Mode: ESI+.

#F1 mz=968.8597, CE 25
[79.054, 0.04] [81.070, 0.18](C6H9+) [83.086, 0.10](C6H11+) [88.112, 0.10] [93.070, 0.07](C7H9+) [95.086, 0.20](C7H11+) [97.101, 0.08](C7H13+) [107.086, 0.04](C8H11+) [109.101, 0.12](C8H13+) [111.117, 0.04] [121.101, 0.08](C9H13+) [123.117, 0.08](C9H15+) [135.116, 0.07](C10H15+) [137.132, 0.04](C10H17+) [149.132, 0.06](C11H17+) [163.147, 0.04](C12H19+) [263.236, 0.09] [335.329, 0.06] [599.502, 0.56](C39H67O4+) [619.559, 0.04] [627.534, 0.06](C41H71O4+) [641.550, 0.06](C42H73O4+) [645.580, 0.13](C42H77O4+) [655.563, 0.05] [669.581, 0.17](C44H77O4+) [671.596, 1.00](C44H79O4+) [673.613, 0.04](C44H81O4+) [951.834, 0.05]
Annotation: Likely formula C62H110O6 ([M+NH4]+, ion C62H114NO6+). Class: Glycerolipids. Confidence 0.99. tR 17.1 min.

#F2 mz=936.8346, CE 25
[81.070, 0.14](C6H9+) [83.086, 0.13](C6H11+) [85.102, 0.52](C6H13+) [91.055, 0.08](C7H7+) [93.070, 0.07](C7H9+) [95.086, 0.17](C7H11+) [97.101, 0.13](C7H13+) [99.117, 0.07](C7H15+) [102.128, 0.50] [104.086, 0.07] [109.101, 0.10](C8H13+) [111.117, 0.07](C8H15+) [119.086, 0.07](C9H11+) [121.101, 0.09](C9H13+) [131.085, 0.07](C10H11+) [135.117, 0.09](C10H15+) [265.252, 0.07](C18H33O+) [293.225, 0.09] [311.236, 0.13] [591.571, 1.00](C39H75O3+) [626.521, 0.08] [632.569, 0.09] [637.555, 0.18](C43H73O3+) [649.516, 0.15] [651.534, 0.70](C43H71O4+) [653.549, 0.12](C43H73O4+) [654.546, 0.14](C42H72NO4+) [679.563, 0.14]
Annotation: Composition C61H110NO5+; not identified further. Confidence 0.93. tR 17.1 min.

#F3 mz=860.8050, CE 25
[81.070, 0.09](C6H9+) [83.086, 0.08](C6H11+) [85.102, 0.04](C6H13+) [95.086, 0.13](C7H11+) [97.101, 0.07](C7H13+) [109.101, 0.08](C8H13+) [111.117, 0.04](C8H15+) [121.101, 0.06](C9H13+) [123.117, 0.04] [135.117, 0.05](C10H15+) [137.132, 0.02] [149.132, 0.03] [239.237, 0.04](C16H31O+) [240.268, 0.05](C16H34N+) [247.241, 0.04] [265.252, 0.11](C18H33O+) [266.283, 0.05] [367.283, 0.03] [563.528, 0.03] [575.502, 0.07](C37H67O4+) [577.518, 1.00](C37H69O4+) [587.543, 0.03] [603.534, 0.70](C39H71O4+)
Annotation: Likely formula C55H102O5 ([M+NH4]+, ion C55H106NO5+). Confidence 0.97. tR 17.2 min.

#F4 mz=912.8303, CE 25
[81.070, 0.14](C6H9+) [83.086, 0.11](C6H11+) [85.102, 0.58](C6H13+) [95.086, 0.15](C7H11+) [97.101, 0.09](C7H13+) [99.117, 0.08](C7H15+) [109.101, 0.09](C8H13+) [111.117, 0.05](C8H15+) [119.086, 0.05](C9H11+) [121.101, 0.07](C9H13+) [123.117, 0.07](C9H15+) [131.086, 0.05](C10H11+) [135.117, 0.06](C10H15+) [201.164, 0.06](C15H21+) [215.179, 0.06](C16H23+) [295.243, 0.05](C22H31+) [313.249, 0.12] [563.539, 0.12](C37H71O3+) [565.554, 1.00](C37H73O3+) [591.570, 0.10](C39H75O3+) [601.519, 0.17](C39H69O4+) [611.540, 0.20](C41H71O3+) [613.558, 0.07](C41H73O3+) [625.519, 0.14] [627.526, 0.09] [629.550, 0.17](C41H73O4+) [639.570, 0.23](C43H75O3+) [653.550, 0.14]
Annotation: Tentative composition C59H110NO5+. tR 17.2 min.

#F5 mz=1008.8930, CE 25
[81.070, 0.33](C6H9+) [83.086, 0.19](C6H11+) [91.054, 0.10](C7H7+) [93.070, 0.12](C7H9+) [95.086, 0.37](C7H11+) [97.101, 0.18](C7H13+) [105.070, 0.11](C8H9+) [107.086, 0.11](C8H11+) [109.101, 0.23](C8H13+) [111.117, 0.09](C8H15+) [119.086, 0.11](C9H11+) [121.101, 0.21](C9H13+) [123.117, 0.13](C9H15+) [131.085, 0.11](C10H11+) [133.101, 0.11](C10H13+) [135.117, 0.17](C10H15+) [203.179, 0.15](C15H23+) [293.284, 0.09](C20H37O+) [297.257, 0.15](C22H33+) [315.267, 0.28] [367.320, 0.11](C23H43O3+) [625.517, 0.17] [653.549, 0.44](C43H73O4+) [659.597, 1.00](C43H79O4+) [681.581, 0.63](C45H77O4+) [685.612, 0.19](C45H81O4+) [709.611, 0.46](C47H81O4+) [711.627, 0.23](C47H83O4+)
Annotation: Lipid: TG 62:6 (C65H114O6, [M+NH4]+). Sum composition; the individual chains are not resolved. tR 17.2 min.

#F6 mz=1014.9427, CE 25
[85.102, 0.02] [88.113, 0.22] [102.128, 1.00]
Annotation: Composition C65H124NO6+; not identified further. Confidence 0.91. tR 17.2 min.

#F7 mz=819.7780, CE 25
[81.070, 0.17](C6H9+) [83.086, 0.30](C6H11+) [85.102, 0.49](C6H13+) [95.086, 0.19](C7H11+) [97.101, 0.31](C7H13+) [99.117, 0.07](C7H15+) [109.101, 0.12](C8H13+) [111.117, 0.20](C8H15+) [121.101, 0.05](C9H13+) [123.117, 0.07](C9H15+) [125.132, 0.04](C9H17+) [137.133, 0.04](C10H17+) [184.073, 0.06] [239.236, 0.06] [257.246, 0.11] [301.224, 0.07] [520.515, 0.07] [521.453, 0.04] [522.455, 0.05] [522.531, 0.06] [537.523, 0.43](C35H69O3+) [545.527, 0.04] [546.531, 0.09] [551.503, 0.13](C35H67O4+) [563.539, 1.00](C37H71O3+) [565.555, 0.06](C37H73O3+) [576.506, 0.05] [577.518, 0.27](C37H69O4+)
Annotation: Likely formula C53H102O5 ([M+H]+, ion C53H103O5+). Confidence 0.97. tR 17.3 min.

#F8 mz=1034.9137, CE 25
[81.070, 0.75](C6H9+) [83.086, 0.48](C6H11+) [88.112, 0.38] [91.055, 0.34](C7H7+) [93.070, 0.38](C7H9+) [95.086, 0.99](C7H11+) [97.101, 0.38](C7H13+) [102.128, 0.56] [107.086, 0.33](C8H11+) [109.101, 0.66](C8H13+) [119.085, 0.27](C9H11+) [121.101, 0.45](C9H13+) [123.117, 0.31](C9H15+) [131.086, 0.32](C10H11+) [133.101, 0.30](C10H13+) [135.117, 0.33](C10H15+) [159.117, 0.29](C12H15+) [203.178, 0.31] [301.226, 0.81] [651.536, 0.98](C43H71O4+) [659.598, 0.54](C43H79O4+) [679.562, 0.37] [685.612, 0.68](C45H81O4+) [687.629, 1.00](C45H83O4+) [707.590, 0.41] [713.639, 0.47] [735.630, 0.83](C49H83O4+) [737.641, 0.55]
Annotation: Composition C67H120NO6+; not identified further. Class: Glycerolipids. Confidence 0.96. tR 17.3 min.

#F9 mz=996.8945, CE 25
[81.070, 0.45](C6H9+) [83.086, 0.25](C6H11+) [88.112, 0.34] [93.070, 0.15](C7H9+) [95.086, 0.55](C7H11+) [97.101, 0.23](C7H13+) [102.128, 0.43] [107.086, 0.18](C8H11+) [109.101, 0.28](C8H13+) [111.117, 0.15](C8H15+) [119.085, 0.13](C9H11+) [121.101, 0.21](C9H13+) [123.117, 0.20](C9H15+) [133.101, 0.16](C10H13+) [135.117, 0.18](C10H15+) [149.132, 0.13](C11H17+) [263.236, 0.13](C18H31O+) [315.267, 0.12] [599.503, 0.54](C39H67O4+) [627.531, 0.30] [647.598, 0.32](C42H79O4+) [651.529, 0.13] [653.541, 0.23](C42H71NO4+•) [669.577, 0.13] [673.609, 0.37] [697.616, 0.54](C46H81O4+) [699.628, 1.00](C46H83O4+) [911.784, 0.17]
Annotation: Composition C64H118NO6+; not identified further. Class: Glycerolipids. Confidence 0.98. tR 17.3 min.

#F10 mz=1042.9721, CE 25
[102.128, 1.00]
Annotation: Composition C67H128NO6+; not identified further. Confidence 0.90. tR 17.4 min.

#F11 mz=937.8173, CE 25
[75.100, 0.02] [81.070, 0.02](C6H9+) [83.086, 0.01](C6H11+) [95.086, 0.02](C7H11+) [97.101, 0.01](C7H13+) [102.128, 0.03] [109.101, 0.01](C8H13+) [121.101, 0.01](C9H13+) [123.117, 0.01](C9H15+) [135.117, 0.01](C10H15+) [265.253, 0.01](C18H33O+) [597.483, 0.01] [603.532, 0.02](C37H72NaO4+) [605.544, 0.01] [607.555, 0.01] [625.516, 0.03](C39H70NaO4+) [627.530, 0.02] [631.563, 0.02](C39H76NaO4+) [633.581, 0.03] [635.594, 0.02](C39H80NaO4+) [636.590, 0.01] [637.596, 0.01] [653.547, 0.03](C41H74NaO4+) [655.563, 0.04](C41H76NaO4+) [657.579, 0.01](C41H78NaO4+) [659.595, 0.01](C41H80NaO4+) [681.573, 0.01] [937.817, 1.00](C59H110NaO6+ precursor)
Annotation: Likely formula C59H110O6 ([M+Na]+, ion C59H110NaO6+). Confidence 0.92. tR 17.4 min.

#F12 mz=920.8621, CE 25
[81.070, 0.22](C6H9+) [83.086, 0.16](C6H11+) [85.102, 0.11](C6H13+) [88.112, 0.26] [93.070, 0.04](C7H9+) [95.086, 0.28](C7H11+) [97.101, 0.16](C7H13+) [109.101, 0.18](C8H13+) [111.117, 0.09](C8H15+) [121.101, 0.06](C9H13+) [123.117, 0.11](C9H15+) [135.117, 0.07](C10H15+) [137.132, 0.06](C10H17+) [149.132, 0.04] [239.236, 0.06] [265.251, 0.10] [575.502, 0.23] [577.518, 0.59](C37H69O4+) [591.534, 0.08](C38H71O4+) [593.549, 0.13](C38H73O4+) [599.504, 0.05] [605.549, 0.65](C39H73O4+) [619.565, 0.64](C40H75O4+) [621.581, 1.00](C40H77O4+) [623.497, 0.06] [633.581, 0.11](C41H77O4+) [647.510, 0.04] [647.598, 0.62](C42H79O4+)
Annotation: Composition C58H114NO6+; not identified further. Confidence 0.99. tR 17.4 min.

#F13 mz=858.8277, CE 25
[81.070, 0.14](C6H9+) [83.086, 0.33](C6H11+) [85.102, 0.11](C6H13+) [95.086, 0.15](C7H11+) [97.101, 0.41](C7H13+) [107.086, 0.03] [109.101, 0.10](C8H13+) [111.117, 0.23](C8H15+) [121.101, 0.06](C9H13+) [123.117, 0.06](C9H15+) [125.132, 0.08](C9H17+) [135.117, 0.06](C10H15+) [137.133, 0.04] [139.148, 0.02] [147.117, 0.02] [149.132, 0.04](C11H17+) [151.148, 0.03] [163.148, 0.04] [245.226, 0.04] [247.242, 0.04](C18H31+) [263.236, 0.07] [265.252, 0.09] [301.231, 0.02] [559.544, 0.64](C38H71O2+) [561.560, 1.00](C38H73O2+) [585.562, 0.09](C40H73O2+) [587.577, 0.13](C40H75O2+) [601.517, 0.02]
Annotation: Ion C56H108NO4+; neutral C56H104O4, RDBE 5; structure open. tR 17.5 min.

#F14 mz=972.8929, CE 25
[81.070, 0.11](C6H9+) [83.086, 0.09](C6H11+) [88.112, 0.06](C5H14N+) [95.086, 0.13](C7H11+) [97.101, 0.09](C7H13+) [102.128, 0.03] [109.101, 0.09](C8H13+) [111.117, 0.05](C8H15+) [121.101, 0.06](C9H13+) [123.117, 0.06](C9H15+) [135.117, 0.06](C10H15+) [149.132, 0.03] [247.241, 0.03] [265.252, 0.08](C18H33O+) [335.329, 0.04] [339.289, 0.03] [575.501, 0.05] [601.518, 0.08](C39H69O4+) [603.534, 0.47](C39H71O4+) [617.548, 0.06] [629.548, 0.05] [631.565, 0.09](C41H75O4+) [645.581, 0.17](C42H77O4+) [659.595, 0.07] [671.597, 0.04] [673.612, 1.00](C44H81O4+) [675.627, 0.19](C44H83O4+) [699.630, 0.04]
Annotation: [M+NH4]+ of TG 59:3, C62H114O6 (rule-based lipid annotation). tR 17.5 min.

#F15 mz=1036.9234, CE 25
[81.070, 0.30](C6H9+) [83.086, 0.15](C6H11+) [88.112, 0.10] [93.070, 0.12](C7H9+) [95.086, 0.34](C7H11+) [97.101, 0.15](C7H13+) [102.128, 0.15] [109.102, 0.22](C8H13+) [111.117, 0.09](C8H15+) [119.085, 0.10](C9H11+) [121.101, 0.13](C9H13+) [123.117, 0.11](C9H15+) [133.101, 0.10](C10H13+) [135.117, 0.15](C10H15+) [145.101, 0.09](C11H13+) [203.179, 0.12](C15H23+) [265.253, 0.09](C18H33O+) [297.258, 0.16](C22H33+) [315.268, 0.22](C22H35O+) [349.346, 0.09](C24H45O+) [653.549, 0.53](C43H73O4+) [681.582, 0.25](C45H77O4+) [687.627, 1.00](C45H83O4+) [690.642, 0.10](C44H84NO4+) [691.648, 0.12] [709.613, 0.24](C47H81O4+) [737.643, 0.41](C49H85O4+) [739.652, 0.11]
Annotation: Composition C67H122NO6+; not identified further. Confidence 0.92. tR 17.5 min.

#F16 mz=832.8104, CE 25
[81.069, 0.13](C6H9+) [83.085, 0.37](C6H11+) [85.101, 0.14](C6H13+) [95.086, 0.15](C7H11+) [97.101, 0.48](C7H13+) [107.084, 0.02] [109.101, 0.10](C8H13+) [111.117, 0.25](C8H15+) [121.101, 0.03] [123.117, 0.06](C9H15+) [125.133, 0.10](C9H17+) [133.100, 0.02] [135.116, 0.04] [137.132, 0.04] [139.147, 0.03] [149.132, 0.03] [161.131, 0.03] [163.147, 0.03] [184.073, 0.18](C9H12O4+•) [239.237, 0.05](C16H31O+) [245.226, 0.04](C18H29+) [257.247, 0.15](C16H33O2+) [263.236, 0.08](C18H31O+) [265.251, 0.03] [533.529, 0.14](C36H69O2+) [535.544, 1.00](C36H71O2+) [559.544, 0.98](C38H71O2+) [561.560, 0.32](C38H73O2+)
Annotation: Likely formula C54H102O4 ([M+NH4]+, ion C54H106NO4+). Confidence 0.75. tR 17.5 min.

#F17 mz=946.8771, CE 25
[81.070, 0.12](C6H9+) [83.086, 0.10](C6H11+) [85.102, 0.05](C6H13+) [88.112, 0.21] [95.086, 0.16](C7H11+) [97.101, 0.10](C7H13+) [109.101, 0.10](C8H13+) [111.117, 0.05](C8H15+) [121.101, 0.05](C9H13+) [123.117, 0.06](C9H15+) [135.117, 0.06](C10H15+) [137.132, 0.04] [149.132, 0.03] [265.252, 0.09](C18H33O+) [575.502, 0.06](C37H67O4+) [577.518, 0.28](C37H69O4+) [591.532, 0.04] [603.534, 0.31](C39H71O4+) [605.549, 0.11](C39H73O4+) [617.549, 0.05](C40H73O4+) [619.565, 0.23](C40H75O4+) [631.565, 0.18](C41H75O4+) [633.581, 0.07](C41H77O4+) [645.581, 0.19](C42H77O4+) [647.597, 1.00](C42H79O4+) [649.614, 0.11](C42H81O4+) [659.595, 0.04] [673.612, 0.29](C44H81O4+)
Annotation: Composition C60H116NO6+; not identified further. Confidence 0.99. tR 17.5 min.

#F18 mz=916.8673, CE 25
[81.070, 0.24](C6H9+) [83.086, 0.41](C6H11+) [85.102, 0.32](C6H13+) [88.112, 0.07] [95.086, 0.26](C7H11+) [97.101, 0.49](C7H13+) [102.128, 0.10] [109.101, 0.18](C8H13+) [111.117, 0.27](C8H15+) [121.101, 0.08](C9H13+) [123.117, 0.11](C9H15+) [125.132, 0.10](C9H17+) [135.117, 0.08](C10H15+) [137.132, 0.07](C10H17+) [363.360, 0.08] [561.520, 0.10] [563.537, 0.06] [575.502, 0.34](C37H67O4+) [589.555, 0.36](C39H73O3+) [601.518, 0.12] [602.521, 0.10] [603.532, 0.20] [617.587, 0.46](C41H77O3+) [619.602, 1.00](C41H79O3+) [629.549, 0.12] [631.564, 0.08] [643.602, 0.72](C43H79O3+) [645.619, 0.09](C43H81O3+)
Annotation: Composition C59H114NO5+; not identified further. Confidence 0.91. tR 17.5 min.

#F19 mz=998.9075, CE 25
[81.070, 0.18](C6H9+) [83.086, 0.10](C6H11+) [88.112, 0.06](C5H14N+) [93.070, 0.04] [95.086, 0.23](C7H11+) [97.101, 0.10](C7H13+) [102.128, 0.07](C6H16N+) [109.101, 0.13](C8H13+) [111.117, 0.06](C8H15+) [121.101, 0.08](C9H13+) [123.117, 0.09](C9H15+) [135.116, 0.07](C10H15+) [137.132, 0.04](C10H17+) [149.132, 0.05](C11H17+) [263.236, 0.09] [265.252, 0.05](C18H33O+) [301.224, 0.04] [363.361, 0.07](C25H47O+) [599.501, 0.11] [601.518, 0.72](C39H69O4+) [615.534, 0.07](C40H71O4+) [629.550, 0.16](C41H73O4+) [671.595, 0.14] [673.612, 0.07](C44H81O4+) [685.612, 0.08](C45H81O4+) [699.628, 0.69](C46H83O4+) [701.643, 1.00](C46H85O4+) [981.880, 0.05]
Annotation: [M+NH4]+ of TG 61:4, C64H116O6 (rule-based lipid annotation). tR 17.5 min.

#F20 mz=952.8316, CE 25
[79.055, 0.13](C6H7+) [81.070, 0.35](C6H9+) [83.086, 0.25](C6H11+) [88.112, 0.59] [89.116, 0.13] [93.070, 0.13](C7H9+) [95.086, 0.37](C7H11+) [97.101, 0.23](C7H13+) [102.128, 0.19] [109.101, 0.32](C8H13+) [121.101, 0.15](C9H13+) [123.117, 0.14](C9H15+) [131.086, 0.14](C10H11+) [135.117, 0.15](C10H15+) [203.180, 0.17](C15H23+) [301.223, 0.12] [315.267, 0.12] [577.517, 0.13] [579.530, 0.15] [603.532, 0.51] [604.534, 0.12] [605.548, 0.31] [607.561, 0.30] [625.513, 0.14] [651.531, 0.32] [653.548, 0.71] [655.564, 0.21](C43H75O4+) [884.775, 1.00](C56H102NO6+ (loss of C5H8))
Annotation: Composition C61H110NO6+; not identified further. Confidence 0.92. tR 17.5 min.

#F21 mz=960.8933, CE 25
[81.070, 0.11](C6H9+) [83.086, 0.11](C6H11+) [85.102, 0.05](C6H13+) [95.086, 0.16](C7H11+) [97.101, 0.11](C7H13+) [102.128, 0.15] [109.101, 0.12](C8H13+) [111.117, 0.07](C8H15+) [121.101, 0.04](C9H13+) [123.117, 0.06](C9H15+) [135.117, 0.05](C10H15+) [137.132, 0.03] [149.132, 0.03] [151.148, 0.03] [239.237, 0.04](C16H31O+) [247.242, 0.03] [265.252, 0.09] [293.283, 0.03] [321.314, 0.03] [349.346, 0.06](C24H45O+) [577.518, 0.63](C37H69O4+) [603.534, 0.09](C39H71O4+) [605.550, 0.35](C39H73O4+) [631.566, 0.13](C41H75O4+) [633.581, 0.32](C41H77O4+) [659.596, 0.37](C43H79O4+) [661.612, 1.00](C43H81O4+) [687.628, 0.57](C45H83O4+)
Annotation: Composition C61H118NO6+; not identified further. Confidence 1.00. tR 17.6 min.

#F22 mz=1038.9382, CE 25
[81.070, 0.26](C6H9+) [83.086, 0.13](C6H11+) [88.112, 0.11] [93.070, 0.09](C7H9+) [95.086, 0.28](C7H11+) [97.102, 0.11](C7H13+) [102.128, 0.07] [109.101, 0.16](C8H13+) [121.101, 0.14](C9H13+) [123.117, 0.10](C9H15+) [135.117, 0.07](C10H15+) [163.148, 0.07](C12H19+) [263.237, 0.07](C18H31O+) [289.252, 0.08] [301.220, 0.08] [337.271, 0.07] [599.502, 0.62](C39H67O4+) [627.539, 0.20](C41H71O4+) [655.560, 0.22] [683.598, 0.23](C45H79O4+) [687.621, 0.13] [711.632, 0.15](C47H83O4+) [713.639, 0.09] [715.659, 0.40](C47H87O4+) [739.658, 0.27](C49H87O4+) [741.674, 1.00](C49H89O4+) [1021.898, 0.07] [1038.930, 0.14]
Annotation: Likely formula C67H120O6 ([M+NH4]+, ion C67H124NO6+). Confidence 0.96. tR 17.6 min.

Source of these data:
Source: Mus musculus
Instrument: Thermo Q Exactive Plus Orbitrap
Material: liver
Method: positive mode, reversed phase C18
Treatment: 24 h fasting then N-acetylcysteine
Genotype: wild type
Time: 3 h NAC
This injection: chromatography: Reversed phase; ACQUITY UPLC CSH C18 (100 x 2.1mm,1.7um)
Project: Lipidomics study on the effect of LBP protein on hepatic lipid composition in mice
